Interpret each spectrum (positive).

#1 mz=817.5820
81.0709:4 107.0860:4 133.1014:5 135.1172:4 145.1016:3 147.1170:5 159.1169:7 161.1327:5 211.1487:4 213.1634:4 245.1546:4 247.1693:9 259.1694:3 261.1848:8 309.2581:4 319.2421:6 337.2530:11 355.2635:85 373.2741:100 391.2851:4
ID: The ion is C48H81O10+. (p = 1.00). RT = 4.7 min.
Peak assignments: 81.0709: C6H9+; 107.0860: C8H11+; 133.1014: C10H13+; 135.1172: C10H15+; 147.1170: C11H15+; 159.1169: C12H15+; 161.1327: C12H17+; 213.1634: C16H21+; 247.1693: C16H23O2+; 261.1848: C17H25O2+; 319.2421: C24H31+; 337.2530: C24H33O+; 355.2635: C24H35O2+; 373.2741: C24H37O3+
Ranked candidates for C24H40O5 [2M+H]+: cholic acid, CC(CCC(=O)O)C1CCC2C3C(O)CC4CC(O)CCC4(C)C3CC(O)C12C: 30%; something else: 70%

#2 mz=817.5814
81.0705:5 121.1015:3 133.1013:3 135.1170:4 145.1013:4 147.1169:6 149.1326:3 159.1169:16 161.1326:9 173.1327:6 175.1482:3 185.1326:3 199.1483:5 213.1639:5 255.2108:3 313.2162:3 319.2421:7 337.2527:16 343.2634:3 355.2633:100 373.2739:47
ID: The ion is C48H81O10+. Class: Steroids and steroid derivatives. (p = 1.00). RT = 4.8 min.
Peak assignments: 81.0705: C6H9+; 135.1170: C10H15+; 145.1013: C11H13+; 147.1169: C11H15+; 159.1169: C12H15+; 161.1326: C12H17+; 173.1327: C13H17+; 199.1483: C15H19+; 213.1639: C16H21+; 319.2421: C24H31+; 337.2527: C24H33O+; 355.2633: C24H35O2+; 373.2739: C24H37O3+
Ranked candidates for C24H40O5 [2M+H]+: Muricholic acid, CC(CCC(=O)O)C1CCC2C3C(O)C(O)C4CC(O)CCC4(C)C3CCC12C: 30%; something else: 70%

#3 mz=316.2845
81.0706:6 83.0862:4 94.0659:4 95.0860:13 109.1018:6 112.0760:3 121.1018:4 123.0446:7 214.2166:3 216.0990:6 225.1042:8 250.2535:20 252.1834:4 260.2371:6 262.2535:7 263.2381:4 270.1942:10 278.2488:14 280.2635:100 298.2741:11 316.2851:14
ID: C18H38NO3+; most likely C18H37NO3 as [M+H]+. No structure assigned. (p = 0.84). RT = 4.9 min.
Peak assignments: 81.0706: C6H9+; 83.0862: C6H11+; 94.0659: C6H8N+; 95.0860: C7H11+; 109.1018: C8H13+; 250.2535: C17H32N+ loss of CH6O3; 262.2535: C18H32N+ loss of 3 H2O; 280.2635: C18H34NO+ loss of 2 H2O; 298.2741: C18H36NO2+ loss of H2O; 316.2851: C18H38NO3+ precursor

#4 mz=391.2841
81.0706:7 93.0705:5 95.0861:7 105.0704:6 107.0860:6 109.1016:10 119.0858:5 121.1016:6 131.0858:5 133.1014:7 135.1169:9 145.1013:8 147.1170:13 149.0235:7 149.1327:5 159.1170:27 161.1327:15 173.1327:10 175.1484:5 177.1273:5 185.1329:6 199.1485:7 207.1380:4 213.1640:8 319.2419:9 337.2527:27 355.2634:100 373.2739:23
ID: The ion is C24H39O4+. Class: Steroids and steroid derivatives. (p = 1.00). RT = 4.9 min.
Peak assignments: 81.0706: C6H9+; 93.0705: C7H9+; 95.0861: C7H11+; 105.0704: C8H9+; 107.0860: C8H11+; 109.1016: C8H13+; 119.0858: C9H11+; 131.0858: C10H11+; 133.1014: C10H13+; 135.1169: C10H15+; 145.1013: C11H13+; 147.1170: C11H15+; 149.0235: C8H5O3+; 149.1327: C11H17+; 159.1170: C12H15+; 161.1327: C12H17+; 173.1327: C13H17+; 175.1484: C13H19+; 177.1273: C12H17O+; 185.1329: C14H17+; 199.1485: C15H19+ loss of C9H20O4; 207.1380: C13H19O2+ loss of C11H20O2; 213.1640: C16H21+ loss of C8H18O4; 319.2419: C24H31+ loss of H8O4; 337.2527: C24H33O+ loss of 3 H2O; 355.2634: C24H35O2+ loss of 2 H2O; 373.2739: C24H37O3+ loss of H2O

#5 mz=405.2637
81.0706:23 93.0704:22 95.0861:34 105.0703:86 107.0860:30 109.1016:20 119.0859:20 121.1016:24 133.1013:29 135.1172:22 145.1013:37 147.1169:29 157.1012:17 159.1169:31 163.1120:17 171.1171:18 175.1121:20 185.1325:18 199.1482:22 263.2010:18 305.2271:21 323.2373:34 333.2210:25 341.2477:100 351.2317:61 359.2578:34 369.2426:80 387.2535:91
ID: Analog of 12-Ketolithocholic acid (CC(CCC(=O)O)C1CCC2C3CCC4CC(O)CCC4(C)C3CC(=O)C12C); mass difference +13.9793, +O -H2. Formula C24H36O5, [M+H]+. The formula is firmer than the structure. RT = 5.0 min.
Peak assignments: 81.0706: C6H9+; 93.0704: C7H9+; 95.0861: C7H11+; 105.0703: C8H9+; 107.0860: C8H11+; 109.1016: C8H13+; 119.0859: C9H11+; 133.1013: C10H13+; 135.1172: C10H15+; 145.1013: C11H13+; 147.1169: C11H15+; 157.1012: C12H13+; 159.1169: C12H15+; 163.1120: C11H15O+; 171.1171: C13H15+; 175.1121: C12H15O+; 185.1325: C14H17+; 199.1482: C15H19+; 323.2373: C23H31O+ loss of CH6O4; 333.2210: C24H29O+ loss of H8O4; 341.2477: C23H33O2+ loss of CH2O2 + H2O; 351.2317: C24H31O2+ loss of 3 H2O; 369.2426: C24H33O3+ loss of 2 H2O; 387.2535: C24H35O4+ loss of H2O

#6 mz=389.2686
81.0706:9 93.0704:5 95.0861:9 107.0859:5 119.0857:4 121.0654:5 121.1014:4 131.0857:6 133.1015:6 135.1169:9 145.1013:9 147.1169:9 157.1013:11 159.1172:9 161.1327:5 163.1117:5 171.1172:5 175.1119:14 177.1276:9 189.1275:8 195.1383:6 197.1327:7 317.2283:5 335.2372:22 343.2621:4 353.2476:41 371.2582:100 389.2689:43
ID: The ion is C24H37O4+. (p = 1.00). RT = 5.1 min.
Peak assignments: 81.0706: C6H9+; 93.0704: C7H9+; 95.0861: C7H11+; 107.0859: C8H11+; 119.0857: C9H11+; 121.0654: C8H9O+; 131.0857: C10H11+; 133.1015: C10H13+; 135.1169: C10H15+; 145.1013: C11H13+; 147.1169: C11H15+; 157.1013: C12H13+; 159.1172: C12H15+; 161.1327: C12H17+; 163.1117: C11H15O+; 171.1172: C13H15+; 175.1119: C12H15O+; 177.1276: C12H17O+; 189.1275: C13H17O+; 195.1383: C12H19O2+ loss of C12H18O2; 197.1327: C15H17+ loss of C9H20O4; 335.2372: C24H31O+ loss of 3 H2O; 353.2476: C24H33O2+ loss of 2 H2O; 371.2582: C24H35O3+ loss of H2O; 389.2689: C24H37O4+ precursor

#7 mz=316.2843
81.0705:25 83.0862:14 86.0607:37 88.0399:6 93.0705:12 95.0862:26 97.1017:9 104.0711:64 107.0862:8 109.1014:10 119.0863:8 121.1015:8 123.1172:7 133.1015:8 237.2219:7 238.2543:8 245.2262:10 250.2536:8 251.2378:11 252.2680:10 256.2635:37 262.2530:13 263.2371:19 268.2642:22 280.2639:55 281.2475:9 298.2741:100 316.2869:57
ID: The ion is C18H38NO3+. (p = 0.99). RT = 5.1 min.
Peak assignments: 81.0705: C6H9+; 83.0862: C6H11+; 86.0607: C4H8NO+; 88.0399: C3H6NO2+; 93.0705: C7H9+; 95.0862: C7H11+; 97.1017: C7H13+; 104.0711: C4H10NO2+; 107.0862: C8H11+; 109.1014: C8H13+; 119.0863: C9H11+ loss of C9H27NO3; 123.1172: C9H15+ loss of C9H23NO3; 133.1015: C10H13+ loss of C8H25NO3; 237.2219: C16H29O+ loss of C2H9NO2; 238.2543: C16H32N+ loss of C2H6O3; 245.2262: C18H29+ loss of H9NO3; 250.2536: C17H32N+ loss of CH6O3; 251.2378: C17H31O+ loss of CH7NO2; 256.2635: C16H34NO+ loss of C2H4O2; 262.2530: C18H32N+ loss of 3 H2O; 263.2371: C18H31O+ loss of 2 H2O + NH3; 268.2642: C17H34NO+ loss of CH4O2; 280.2639: C18H34NO+ loss of 2 H2O; 281.2475: C18H33O2+ loss of H2O + NH3; 298.2741: C18H36NO2+ loss of H2O; 316.2869: C18H38NO3+ precursor

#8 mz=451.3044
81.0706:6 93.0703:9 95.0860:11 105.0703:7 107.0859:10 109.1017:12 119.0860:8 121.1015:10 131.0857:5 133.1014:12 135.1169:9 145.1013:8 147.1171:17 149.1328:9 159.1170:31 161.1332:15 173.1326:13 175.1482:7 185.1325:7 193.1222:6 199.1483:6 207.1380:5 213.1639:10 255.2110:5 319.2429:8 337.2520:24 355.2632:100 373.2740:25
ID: C26H43O6+; most likely C26H42O6 as [M+H]+. No structure assigned. (p = 0.96). RT = 5.2 min.
Peak assignments: 81.0706: C6H9+; 93.0703: C7H9+; 95.0860: C7H11+; 105.0703: C8H9+; 107.0859: C8H11+; 109.1017: C8H13+; 119.0860: C9H11+; 131.0857: C10H11+; 133.1014: C10H13+; 135.1169: C10H15+; 145.1013: C11H13+; 147.1171: C11H15+; 149.1328: C11H17+; 159.1170: C12H15+; 161.1332: C12H17+; 173.1326: C13H17+; 175.1482: C13H19+; 185.1325: C14H17+; 193.1222: C12H17O2+; 199.1483: C15H19+; 207.1380: C13H19O2+; 213.1639: C16H21+; 255.2110: C19H27+ loss of C7H16O6; 319.2429: C24H31+ loss of C2H12O6; 355.2632: C24H35O2+ loss of C2H8O4; 373.2740: C24H37O3+ loss of C2H6O3

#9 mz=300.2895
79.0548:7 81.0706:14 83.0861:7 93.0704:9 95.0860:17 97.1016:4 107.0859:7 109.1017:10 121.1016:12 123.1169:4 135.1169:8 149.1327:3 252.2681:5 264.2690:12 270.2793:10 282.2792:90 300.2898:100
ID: The ion is C18H38NO2+. (p = 1.00). RT = 5.2 min.
Peak assignments: 79.0548: C6H7+; 81.0706: C6H9+; 83.0861: C6H11+; 93.0704: C7H9+; 95.0860: C7H11+; 97.1016: C7H13+; 107.0859: C8H11+ loss of C10H27NO2; 109.1017: C8H13+ loss of C10H25NO2; 135.1169: C10H15+ loss of C8H23NO2; 264.2690: C18H34N+ loss of 2 H2O; 270.2793: C17H36NO+ loss of CH2O; 282.2792: C18H36NO+ loss of H2O; 300.2898: C18H38NO2+ precursor

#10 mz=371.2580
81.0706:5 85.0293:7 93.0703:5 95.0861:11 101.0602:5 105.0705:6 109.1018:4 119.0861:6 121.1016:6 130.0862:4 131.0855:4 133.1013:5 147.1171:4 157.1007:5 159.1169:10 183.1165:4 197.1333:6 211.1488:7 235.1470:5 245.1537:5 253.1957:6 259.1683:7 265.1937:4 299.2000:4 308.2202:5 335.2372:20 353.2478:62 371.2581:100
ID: The ion is C24H35O3+. Class: Steroids and steroid derivatives. (p = 1.00). RT = 5.2 min.
Peak assignments: 81.0706: C6H9+; 85.0293: C4H5O2+; 93.0703: C7H9+; 95.0861: C7H11+; 101.0602: C5H9O2+; 105.0705: C8H9+; 109.1018: C8H13+; 119.0861: C9H11+; 131.0855: C10H11+; 133.1013: C10H13+; 147.1171: C11H15+; 157.1007: C12H13+; 159.1169: C12H15+; 183.1165: C14H15+ loss of C10H20O3; 197.1333: C15H17+ loss of C9H18O3; 211.1488: C16H19+ loss of C8H16O3; 245.1537: C16H21O2+ loss of C8H14O; 253.1957: C19H25+ loss of C5H10O3; 335.2372: C24H31O+ loss of 2 H2O; 353.2478: C24H33O2+ loss of H2O; 371.2581: C24H35O3+ precursor

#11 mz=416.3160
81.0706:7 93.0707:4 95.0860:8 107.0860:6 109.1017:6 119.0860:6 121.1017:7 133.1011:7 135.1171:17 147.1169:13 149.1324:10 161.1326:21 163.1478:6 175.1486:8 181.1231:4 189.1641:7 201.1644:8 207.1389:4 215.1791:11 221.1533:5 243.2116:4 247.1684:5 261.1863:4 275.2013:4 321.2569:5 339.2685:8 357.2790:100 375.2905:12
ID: The ion is C26H42NO3+. Class: Steroids and steroid derivatives. (p = 0.96). RT = 5.2 min.
Peak assignments: 81.0706: C6H9+; 95.0860: C7H11+; 107.0860: C8H11+; 109.1017: C8H13+; 119.0860: C9H11+; 133.1011: C10H13+; 135.1171: C10H15+; 147.1169: C11H15+; 149.1324: C11H17+; 161.1326: C12H17+; 163.1478: C12H19+; 175.1486: C13H19+; 181.1231: C11H17O2+; 189.1641: C14H21+; 201.1644: C15H21+; 207.1389: C13H19O2+; 215.1791: C16H23+; 221.1533: C14H21O2+ loss of C12H21NO; 261.1863: C17H25O2+ loss of C9H17NO; 275.2013: C18H27O2+ loss of C8H15NO; 339.2685: C24H35O+ loss of C2H7NO2; 357.2790: C24H37O2+ loss of C2H5NO; 375.2905: C24H39O3+ loss of C2H3N

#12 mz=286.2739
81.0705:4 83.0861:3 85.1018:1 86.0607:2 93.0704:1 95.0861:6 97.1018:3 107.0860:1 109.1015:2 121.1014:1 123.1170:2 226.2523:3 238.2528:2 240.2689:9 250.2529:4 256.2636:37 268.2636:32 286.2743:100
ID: The ion is C17H36NO2+. (p = 1.00). RT = 5.3 min.
Peak assignments: 81.0705: C6H9+; 83.0861: C6H11+; 86.0607: C4H8NO+; 95.0861: C7H11+ loss of C10H25NO2; 97.1018: C7H13+ loss of C10H23NO2; 109.1015: C8H13+ loss of C9H23NO2; 123.1170: C9H15+ loss of C8H21NO2; 238.2528: C16H32N+ loss of CH4O2; 240.2689: C16H34N+ loss of CH2O2; 250.2529: C17H32N+ loss of 2 H2O; 256.2636: C16H34NO+ loss of CH2O; 268.2636: C17H34NO+ loss of H2O; 286.2743: C17H36NO2+ precursor

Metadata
Sample origin: Mus musculus
Mass spectrometer: Q Exactive
Sample metadata: time: day 8; diet phase: returned to normal diet; treatment: iron-deficient diet; health: healthy; method: C18 reverse phase, ESI positive, Q Exactive, microflow; extract: methanol-water (4:1); material: feces
Title: 09182020 Mouse diet study microflow
